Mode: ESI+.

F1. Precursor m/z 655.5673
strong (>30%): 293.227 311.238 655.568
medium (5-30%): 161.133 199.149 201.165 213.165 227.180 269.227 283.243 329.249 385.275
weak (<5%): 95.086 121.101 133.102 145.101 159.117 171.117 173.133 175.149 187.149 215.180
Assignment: Composition C43H75O4+; not identified further. Likely class: Glycerolipids. tR 24.3 min.
Annotated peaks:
- 655.568 C43H75O4+ (precursor)
- 385.275 C25H37O3+
- 329.249 C22H33O2+
- 311.238 C22H31O+
- 293.227 C22H29+
- 283.243 C21H31+
- 269.227 C20H29+
- 227.180 C17H23+
- 215.180 C16H23+
- 213.165 C16H21+
- 201.165 C15H21+
- 199.149 C15H19+
- 187.149 C14H19+
- 175.149 C13H19+
- 173.133 C13H17+
- 171.117 C13H15+
- 161.133 C12H17+
- 159.117 C12H15+
- 145.101 C11H13+
- 133.102 C10H13+
- 121.101 C9H13+
- 95.086 C7H11+

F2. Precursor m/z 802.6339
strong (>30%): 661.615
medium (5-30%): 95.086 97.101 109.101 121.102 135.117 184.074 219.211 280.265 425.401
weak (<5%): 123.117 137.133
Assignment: Composition C45H89NO8P+; not identified further. Likely class: Glycerophospholipids. tR 24.8 min.
Annotated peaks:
- 661.615 C43H81O4+
- 425.401 C27H53O3+
- 219.211 C16H27+
- 184.074 C5H15NO4P+
- 137.133 C10H17+
- 135.117 C10H15+
- 123.117 C9H15+
- 121.102 C9H13+
- 109.101 C8H13+
- 97.101 C7H13+
- 95.086 C7H11+

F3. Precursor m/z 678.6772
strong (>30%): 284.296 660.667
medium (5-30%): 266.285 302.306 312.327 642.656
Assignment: C44H88NO3+; most likely C44H87NO3 as [M+H]+. No structure assigned. Likely class: Sphingolipids. tR 25.7 min.
Annotated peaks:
- 660.667 C44H86NO2+ loss of H2O
- 642.656 C44H84NO+ loss of 2 H2O
- 312.327 C20H42NO+
- 302.306 C18H40NO2+
- 284.296 C18H38NO+
- 266.285 C18H36N+

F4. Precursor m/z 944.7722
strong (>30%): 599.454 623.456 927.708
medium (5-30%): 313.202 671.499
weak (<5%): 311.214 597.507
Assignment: Composition C61H102NO6+; not identified further. Likely class: Glycerolipids. tR 27.0 min.
Annotated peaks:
- 623.456 C39H61NO5+•
- 599.454 C37H61NO5+•
- 313.202 C17H29O5+

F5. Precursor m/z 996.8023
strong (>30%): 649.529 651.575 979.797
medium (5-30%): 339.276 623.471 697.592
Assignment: Composition C65H106NO6+; not identified further. tR 27.2 min.
Annotated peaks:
- 697.592 C49H77O2+
- 651.575 C47H73N+•
- 649.529 C39H71NO6+•

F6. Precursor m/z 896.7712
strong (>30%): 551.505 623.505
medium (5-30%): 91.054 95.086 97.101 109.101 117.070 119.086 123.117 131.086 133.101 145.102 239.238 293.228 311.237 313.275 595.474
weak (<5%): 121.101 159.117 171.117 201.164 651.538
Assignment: Lipid: TG 54:6 (C57H98O6, [M+NH4]+). tR 27.6 min.
Annotated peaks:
- 623.505 C41H67O4+
- 595.474 C39H63O4+
- 551.505 C35H67O4+
- 313.275 C19H37O3+
- 311.237 C22H31O+
- 293.228 C22H29+
- 239.238 C16H31O+
- 201.164 C15H21+
- 171.117 C13H15+
- 159.117 C12H15+
- 145.102 C11H13+
- 133.101 C10H13+
- 131.086 C10H11+
- 123.117 C9H15+
- 121.101 C9H13+
- 119.086 C9H11+
- 117.070 C9H9+
- 109.101 C8H13+
- 97.101 C7H13+
- 95.086 C7H11+
- 91.054 C7H7+

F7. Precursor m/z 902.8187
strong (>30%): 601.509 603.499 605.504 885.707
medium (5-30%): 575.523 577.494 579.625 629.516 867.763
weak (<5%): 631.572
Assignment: Composition C57H108NO6+; not identified further. Likely class: Glycerolipids. tR 28.5 min.
Annotated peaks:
- 605.504 C37H67NO5+•
- 603.499 C38H67O5+
- 601.509 C38H67NO4+•

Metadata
Organism or sample type: Homo sapiens
MS platform: LTQ Orbitrap Velos
Treatment: SARS-CoV-2 infection (USA-WA1/2020)
Material: cells
Strain: HEK293T-ACE2
Dataset: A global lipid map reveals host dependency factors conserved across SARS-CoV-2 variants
